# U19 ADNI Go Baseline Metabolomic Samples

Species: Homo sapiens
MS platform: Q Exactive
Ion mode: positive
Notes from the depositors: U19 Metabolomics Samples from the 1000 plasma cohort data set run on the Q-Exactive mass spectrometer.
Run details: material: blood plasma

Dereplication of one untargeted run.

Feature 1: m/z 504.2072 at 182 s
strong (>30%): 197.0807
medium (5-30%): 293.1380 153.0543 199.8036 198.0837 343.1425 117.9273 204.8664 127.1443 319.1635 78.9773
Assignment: C22H34NO12+; most likely C22H30O12 as [M+NH4]+. No structure assigned. Confidence 0.95.
Peak formulas, by exact mass: m/z 153.0543 C8H9O3+ | m/z 197.0807 C10H13O4+ | m/z 293.1380 C16H21O5+

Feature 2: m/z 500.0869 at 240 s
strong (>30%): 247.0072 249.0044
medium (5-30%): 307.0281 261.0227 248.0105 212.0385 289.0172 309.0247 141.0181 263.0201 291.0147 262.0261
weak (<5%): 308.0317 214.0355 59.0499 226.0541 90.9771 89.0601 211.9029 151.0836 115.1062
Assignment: The ion is C22H24Cl2NO8+. Confidence 0.91.
Peak formulas, by exact mass: m/z 59.0499 C3H7O+ | m/z 141.0181 C6H5O4+ | m/z 212.0385 C14H9Cl+• | m/z 214.0355 C8H8NO6+ | m/z 247.0072 C14H9Cl2+ | m/z 249.0044 C8H8ClNO6+• | m/z 261.0227 C15H11Cl2+ | m/z 307.0281 C16H13Cl2O2+ | m/z 309.0247 C10H12ClNO8+•

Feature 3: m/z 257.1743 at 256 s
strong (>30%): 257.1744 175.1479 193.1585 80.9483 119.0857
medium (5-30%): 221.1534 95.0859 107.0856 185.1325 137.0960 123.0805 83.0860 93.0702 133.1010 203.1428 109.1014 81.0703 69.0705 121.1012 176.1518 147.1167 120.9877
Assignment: C14H25O4+; most likely C14H24O4 as [M+H]+. No structure assigned. Confidence 0.90.
Peak formulas, by exact mass: m/z 69.0705 C5H9+ | m/z 81.0703 C6H9+ | m/z 83.0860 C6H11+ | m/z 93.0702 C7H9+ | m/z 95.0859 C7H11+ | m/z 107.0856 C8H11+ | m/z 109.1014 C8H13+ | m/z 119.0857 C9H11+ | m/z 121.1012 C9H13+ | m/z 123.0805 C8H11O+ | m/z 133.1010 C10H13+ | m/z 137.0960 C9H13O+ | m/z 147.1167 C11H15+ | m/z 175.1479 C13H19+ | m/z 185.1325 C14H17+ | m/z 193.1585 C13H21O+ | m/z 203.1428 C14H19O+ | m/z 221.1534 C14H21O2+ | m/z 257.1744 precursor

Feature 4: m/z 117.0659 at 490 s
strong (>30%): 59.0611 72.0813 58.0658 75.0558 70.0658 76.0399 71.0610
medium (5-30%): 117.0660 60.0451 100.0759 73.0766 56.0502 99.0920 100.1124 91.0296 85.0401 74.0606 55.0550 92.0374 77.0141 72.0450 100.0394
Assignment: The ion is C4H9N2O2+. Confidence 1.00.
Peak formulas, by exact mass: m/z 56.0502 C3H6N+ | m/z 58.0658 C3H8N+ | m/z 59.0611 C2H7N2+ | m/z 60.0451 C2H6NO+ | m/z 71.0610 C3H7N2+ | m/z 72.0450 C3H6NO+ | m/z 73.0766 C3H9N2+ | m/z 74.0606 C3H8NO+ | m/z 75.0558 C2H7N2O+ | m/z 76.0399 C2H6NO2+ | m/z 85.0401 C3H5N2O+ | m/z 100.0394 C4H6NO2+ | m/z 117.0660 precursor
